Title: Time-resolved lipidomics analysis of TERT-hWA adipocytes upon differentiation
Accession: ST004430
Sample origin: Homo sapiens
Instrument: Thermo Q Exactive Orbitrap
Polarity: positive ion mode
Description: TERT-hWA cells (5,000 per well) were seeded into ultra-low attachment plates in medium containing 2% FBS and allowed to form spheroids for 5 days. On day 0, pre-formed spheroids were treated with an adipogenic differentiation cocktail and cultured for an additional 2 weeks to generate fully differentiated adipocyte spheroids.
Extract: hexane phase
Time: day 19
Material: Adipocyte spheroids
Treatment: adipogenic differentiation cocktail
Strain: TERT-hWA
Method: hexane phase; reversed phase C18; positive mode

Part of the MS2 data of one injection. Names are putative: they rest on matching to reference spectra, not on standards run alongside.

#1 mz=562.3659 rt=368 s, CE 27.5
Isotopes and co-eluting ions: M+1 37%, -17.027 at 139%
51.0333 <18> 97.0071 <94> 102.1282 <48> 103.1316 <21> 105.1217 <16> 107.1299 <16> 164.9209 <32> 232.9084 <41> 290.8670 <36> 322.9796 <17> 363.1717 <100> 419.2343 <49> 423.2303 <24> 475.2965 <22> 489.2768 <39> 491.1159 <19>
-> No annotation.

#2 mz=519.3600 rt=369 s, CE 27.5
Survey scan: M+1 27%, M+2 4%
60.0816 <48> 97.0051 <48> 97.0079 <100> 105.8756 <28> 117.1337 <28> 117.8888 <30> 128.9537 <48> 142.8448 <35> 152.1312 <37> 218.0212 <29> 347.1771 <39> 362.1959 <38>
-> Not annotated.

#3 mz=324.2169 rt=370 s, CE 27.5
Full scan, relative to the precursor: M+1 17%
57.0707 <17>[C4H9+] 59.0500 <17>[C3H7O+] 80.9484 <16> 82.9457 <10> 86.0147 <9> 87.0446 <15>[C4H7O2+] 89.0603 <10> 97.0053 <15> 97.0087 <26> 101.0602 <29>[C5H9O2+] 101.0966 <8>[C6H13O+] 120.0038 <10> 149.0235 <100>[C8H5O3+] 152.1700 <8> 180.8342 <9> 184.0806 <9> 209.0811 <19>[C11H13O4+] 316.2803 <10>
-> Composition C18H30NO4+; not identified further.
Candidates for C18H26O4 [M+NH4]+, with the chance of each: 2-O-heptyl 1-O-propyl benzene-1,2-dicarboxylate, CCCCCCCOC(=O)c1ccccc1C(=O)OCCC, p=11%; 4-O-heptyl 1-O-propyl benzene-1,4-dicarboxylate, CCCCCCCOC(=O)c1ccc(C(=O)OCCC)cc1, p=5%; CCCOC(=O)c1ccccc1C(=O)OC(C(C)C)C(C)C, p=4%; none of these, p=80%

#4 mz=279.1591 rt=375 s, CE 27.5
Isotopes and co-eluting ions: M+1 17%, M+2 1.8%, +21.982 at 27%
57.0707 <20>[C4H9+] 80.9485 <5> 149.0236 <100>[C8H5O3+] 167.0342 <5>[C8H7O4+] 191.0705 <13>[C11H11O3+] 209.0811 <20>[C11H13O4+]
-> C16H23O4+; most likely C16H22O4 as [M+H]+. No structure assigned. Class: Benzene and substituted derivatives.
Candidates for C16H22O4 [M+H]+, with the chance of each: 2-O-pentan-2-yl 1-O-propyl benzene-1,2-dicarboxylate, CCCOC(=O)c1ccccc1C(=O)OC(C)CCC, p=6%; Dibutyl phthalate, CCCCOC(=O)c1ccccc1C(=O)OCCCC, p=4%; Diisobutyl phthalate, CC(C)COC(=O)c1ccccc1C(=O)OCC(C)C, p=3%; none of these, p=87%

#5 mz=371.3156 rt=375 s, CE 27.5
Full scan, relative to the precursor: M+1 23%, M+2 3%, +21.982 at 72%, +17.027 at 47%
57.0708 <19>[C4H9+] 71.0863 <30>[C5H11+] 91.0580 <9> 97.0089 <4> 101.0602 <37>[C5H9O2+] 107.9675 <3> 111.0446 <31>[C6H7O2+] 129.0549 <100>[C6H9O3+] 147.0654 <90>[C6H11O4+] 171.1018 <21> 189.1123 <7> 231.1596 <7> 285.0098 <8>
-> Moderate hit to Di(2-ethylhexyl) adipate, CCCCC(CC)COC(=O)CCCCC(=O)OCC(CC)CCCC; C22H42O4 as [M+H]+. The formula is firmer than the structure. (Lipids and lipid-like molecules / Fatty Acyls)

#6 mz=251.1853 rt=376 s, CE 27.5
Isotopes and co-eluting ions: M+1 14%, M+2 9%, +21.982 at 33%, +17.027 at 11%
57.0344 <9>[C3H5O+] 57.0708 <3> 59.0500 <100>[C3H7O+] 61.0656 <3> 75.0448 <4>[C3H7O2+] 83.0862 <5>[C6H11+] 89.0603 <6>[C4H9O2+] 95.0497 <3> 97.0058 <4> 98.9847 <38> 101.0967 <30>[C6H13O+] 117.0915 <22>[C6H13O2+] 149.0236 <7> 153.0701 <5> 159.0421 <12> 233.0362 <4> 233.1904 <5>
-> C12H27O5+; most likely C12H26O5 as [M+H]+. No structure assigned. Class: Organooxygen compounds.
Candidates for C12H26O5 [M+H]+, with the chance of each: Tetrapropylene glycol, CC(O)COC(C)COC(C)COC(C)CO, p=31%; 1-[2-[2-(2-hydroxypropoxy)propoxy]propoxy]propan-2-ol, CC(O)COCC(C)OCC(C)OCC(C)O, p=6%; 3-[3-[3-(3-hydroxypropoxy)propoxy]propoxy]propan-1-ol, OCCCOCCCOCCCOCCCO, p=5%; CC(O)COC(C)COCC(C)OCC(C)O, p=3%; none of these, p=55%

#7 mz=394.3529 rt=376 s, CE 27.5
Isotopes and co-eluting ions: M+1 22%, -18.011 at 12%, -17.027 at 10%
57.0707 <16>[C4H9+] 65.9817 <5> 71.0863 <6>[C5H11+] 80.9486 <21> 84.0152 <5> 89.0604 <83> 97.0061 <11> 97.0093 <11> 107.0707 <15>[C4H11O3+] 133.0862 <61> 149.1179 <8>[C7H17O3+] 151.0966 <13>[C6H15O4+] 177.1127 <12> 195.1230 <100>[C8H19O5+] 196.9745 <5> 224.8560 <7> 225.1525 <6> 377.2622 <9>
-> C21H48NO5+; most likely C21H44O5 as [M+NH4]+. No structure assigned. Class: Organooxygen compounds.
Candidates for C21H44O5 [M+NH4]+, with the chance of each: 2-[2-[2-(2-tridecoxyethoxy)ethoxy]ethoxy]ethanol, CCCCCCCCCCCCCOCCOCCOCCOCCO, p=30%; 2-[2-[2-[2-(11-methyldodecoxy)ethoxy]ethoxy]ethoxy]ethanol, CC(C)CCCCCCCCCCOCCOCCOCCOCCO, p=5%; none of these, p=65%

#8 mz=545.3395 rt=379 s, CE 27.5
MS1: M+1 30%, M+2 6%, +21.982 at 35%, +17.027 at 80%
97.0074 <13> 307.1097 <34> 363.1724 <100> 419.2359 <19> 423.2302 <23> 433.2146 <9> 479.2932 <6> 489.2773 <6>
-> No annotation.

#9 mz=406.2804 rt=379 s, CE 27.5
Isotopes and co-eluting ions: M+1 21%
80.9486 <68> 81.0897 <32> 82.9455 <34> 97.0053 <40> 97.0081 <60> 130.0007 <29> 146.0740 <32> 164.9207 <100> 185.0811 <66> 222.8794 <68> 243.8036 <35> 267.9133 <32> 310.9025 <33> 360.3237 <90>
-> Unassigned.

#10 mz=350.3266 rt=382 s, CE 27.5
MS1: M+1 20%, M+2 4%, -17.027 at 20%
57.0707 <11>[C4H9+] 71.0864 <22>[C5H11+] 85.1021 <12>[C6H13+] 89.0603 <79> 97.0058 <10> 97.0083 <17> 107.0707 <13>[C4H11O3+] 128.9539 <14> 133.0861 <13> 149.1178 <14>[C7H17O3+] 151.0968 <100>[C6H15O4+] 164.9209 <63> 178.9357 <10> 199.8422 <11> 217.0874 <11> 224.8764 <18> 302.1352 <10> 315.9421 <11>
-> C19H44NO4+; most likely C19H40O4 as [M+NH4]+. No structure assigned. Class: Organooxygen compounds.
Candidates for C19H40O4 [M+NH4]+, with the chance of each: 2-[2-(2-tridecoxyethoxy)ethoxy]ethanol, CCCCCCCCCCCCCOCCOCCOCCO, p=49%; 2-[2-(2-tridecan-2-yloxyethoxy)ethoxy]ethanol, CCCCCCCCCCCC(C)OCCOCCOCCO, p=5%; none of these, p=46%

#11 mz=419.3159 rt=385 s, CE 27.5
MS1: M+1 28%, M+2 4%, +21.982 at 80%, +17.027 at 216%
57.0707 <47>[C4H9+] 71.0863 <100>[C5H11+] 85.1018 <54>[C6H13+] 127.1486 <3> 149.0236 <57>[C8H5O3+] 167.0342 <6>[C8H7O4+] 191.0706 <9>[C11H11O3+] 209.0811 <11>[C11H13O4+]
-> Best formula C26H42O4 as [M+H]+; not identified further.

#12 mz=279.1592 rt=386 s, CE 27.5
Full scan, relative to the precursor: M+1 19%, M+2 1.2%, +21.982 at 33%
57.0708 <20>[C4H9+] 80.9485 <5> 149.0236 <100>[C8H5O3+] 167.0342 <5>[C8H7O4+] 191.0706 <15>[C11H11O3+] 209.0812 <19>[C11H13O4+]
-> C16H23O4+; most likely C16H22O4 as [M+H]+. No structure assigned.
Candidates for C16H22O4 [M+H]+, with the chance of each: 2-O-pentan-2-yl 1-O-propyl benzene-1,2-dicarboxylate, CCCOC(=O)c1ccccc1C(=O)OC(C)CCC, p=6%; Dibutyl phthalate, CCCCOC(=O)c1ccccc1C(=O)OCCCC, p=4%; Diisobutyl phthalate, CC(C)COC(=O)c1ccccc1C(=O)OCC(C)C, p=3%; none of these, p=87%

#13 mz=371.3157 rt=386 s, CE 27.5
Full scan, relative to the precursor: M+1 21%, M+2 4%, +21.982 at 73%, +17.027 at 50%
57.0707 <22>[C4H9+] 71.0863 <22>[C5H11+] 73.0475 <4> 83.0498 <4> 91.0580 <11> 97.0058 <4> 97.0089 <4> 101.0602 <36>[C5H9O2+] 111.0445 <36>[C6H7O2+] 129.0549 <100>[C6H9O3+] 147.0654 <81>[C6H11O4+] 164.9208 <4> 171.1018 <23> 189.1122 <5> 231.1593 <5> 268.2637 <4> 285.0104 <4> 326.3421 <5>
-> [M+H]+ of C22H42O4. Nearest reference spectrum Di(2-ethylhexyl) adipate, CCCCC(CC)COC(=O)CCCCC(=O)OCC(CC)CCCC; the fit is partial, so an isomer is as likely. Class: Fatty Acyls.

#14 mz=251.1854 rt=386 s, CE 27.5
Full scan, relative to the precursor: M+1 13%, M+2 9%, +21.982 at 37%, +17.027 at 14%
57.0344 <8>[C3H5O+] 57.0706 <3> 59.0500 <100>[C3H7O+] 61.0656 <3> 75.0448 <5>[C3H7O2+] 83.0862 <4>[C6H11+] 89.0602 <5>[C4H9O2+] 97.0086 <5> 98.9847 <40> 101.0966 <34>[C6H13O+] 117.0914 <22>[C6H13O2+] 149.0236 <5> 153.0701 <7> 159.0421 <11> 177.1488 <3> 233.0363 <6>
-> C12H27O5+; most likely C12H26O5 as [M+H]+. No structure assigned. Class: Organooxygen compounds.
Candidates for C12H26O5 [M+H]+, with the chance of each: Tetrapropylene glycol, CC(O)COC(C)COC(C)COC(C)CO, p=31%; 1-[2-[2-(2-hydroxypropoxy)propoxy]propoxy]propan-2-ol, CC(O)COCC(C)OCC(C)OCC(C)O, p=6%; 3-[3-[3-(3-hydroxypropoxy)propoxy]propoxy]propan-1-ol, OCCCOCCCOCCCOCCCO, p=5%; CC(O)COC(C)COCC(C)OCC(C)O, p=3%; none of these, p=55%

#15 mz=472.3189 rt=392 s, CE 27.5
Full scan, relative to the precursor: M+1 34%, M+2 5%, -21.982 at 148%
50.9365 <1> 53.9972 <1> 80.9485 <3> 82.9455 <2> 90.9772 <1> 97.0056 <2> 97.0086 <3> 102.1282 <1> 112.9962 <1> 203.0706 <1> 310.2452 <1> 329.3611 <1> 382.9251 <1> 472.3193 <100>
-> Unknown.

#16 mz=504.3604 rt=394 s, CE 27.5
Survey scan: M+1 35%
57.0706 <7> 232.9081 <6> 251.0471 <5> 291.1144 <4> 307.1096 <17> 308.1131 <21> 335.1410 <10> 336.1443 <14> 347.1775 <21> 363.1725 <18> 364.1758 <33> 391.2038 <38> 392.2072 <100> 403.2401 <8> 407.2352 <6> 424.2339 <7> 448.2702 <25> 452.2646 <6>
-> Not annotated.

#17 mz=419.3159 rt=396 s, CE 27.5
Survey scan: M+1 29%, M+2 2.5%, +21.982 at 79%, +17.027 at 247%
57.0708 <44>[C4H9+] 71.0863 <100>[C5H11+] 85.1018 <57>[C6H13+] 97.0069 <3> 149.0236 <71>[C8H5O3+] 167.0344 <5>[C8H7O4+] 191.0706 <8>[C11H11O3+] 209.0812 <13>[C11H13O4+]
-> Level 4: C26H42O4 | [M+H]+.

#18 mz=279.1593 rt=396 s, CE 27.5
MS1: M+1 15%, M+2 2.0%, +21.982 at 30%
57.0707 <19>[C4H9+] 80.9485 <4> 149.0236 <100>[C8H5O3+] 167.0341 <6>[C8H7O4+] 191.0706 <15>[C11H11O3+] 209.0811 <19>[C11H13O4+]
-> C16H23O4+; most likely C16H22O4 as [M+H]+. No structure assigned. Class: Benzene and substituted derivatives.
Candidates for C16H22O4 [M+H]+, with the chance of each: 2-O-pentan-2-yl 1-O-propyl benzene-1,2-dicarboxylate, CCCOC(=O)c1ccccc1C(=O)OC(C)CCC, p=6%; Dibutyl phthalate, CCCCOC(=O)c1ccccc1C(=O)OCCCC, p=4%; Diisobutyl phthalate, CC(C)COC(=O)c1ccccc1C(=O)OCC(C)C, p=3%; none of these, p=87%

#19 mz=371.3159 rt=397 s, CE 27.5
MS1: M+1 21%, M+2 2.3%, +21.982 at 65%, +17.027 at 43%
57.0708 <21>[C4H9+] 71.0863 <33>[C5H11+] 82.9455 <5> 90.9773 <4> 91.0580 <9> 97.0074 <11> 101.0602 <37>[C5H9O2+] 107.9673 <4> 111.0445 <26>[C6H7O2+] 129.0550 <100>[C6H9O3+] 147.0654 <89>[C6H11O4+] 171.1019 <29> 189.1129 <6> 231.1595 <7> 268.2644 <5> 285.0105 <6> 326.3411 <5> 329.0844 <4>
-> Formula C22H42O4, ion [M+H]+. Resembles Di(2-ethylhexyl) adipate (CCCCC(CC)COC(=O)CCCCC(=O)OCC(CC)CCCC) but not peak for peak; possibly an isomer. Compound class: Lipids and lipid-like molecules / Fatty Acyls.

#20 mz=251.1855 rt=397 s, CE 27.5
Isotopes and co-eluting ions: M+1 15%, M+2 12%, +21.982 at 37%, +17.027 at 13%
57.0344 <7>[C3H5O+] 57.0706 <4> 59.0500 <100>[C3H7O+] 75.0449 <3> 83.0861 <4>[C6H11+] 89.0603 <6>[C4H9O2+] 95.0496 <4>[C6H7O+] 97.0073 <6> 98.9847 <42> 101.0966 <32>[C6H13O+] 117.0914 <21>[C6H13O2+] 149.0235 <6> 153.0701 <7> 159.0420 <11> 233.0366 <6>
-> C12H27O5+; most likely C12H26O5 as [M+H]+. No structure assigned. Class: Organooxygen compounds.
Candidates for C12H26O5 [M+H]+, with the chance of each: Tetrapropylene glycol, CC(O)COC(C)COC(C)COC(C)CO, p=31%; 1-[2-[2-(2-hydroxypropoxy)propoxy]propoxy]propan-2-ol, CC(O)COCC(C)OCC(C)OCC(C)O, p=6%; 3-[3-[3-(3-hydroxypropoxy)propoxy]propoxy]propan-1-ol, OCCCOCCCOCCCOCCCO, p=5%; CC(O)COC(C)COCC(C)OCC(C)O, p=3%; none of these, p=55%
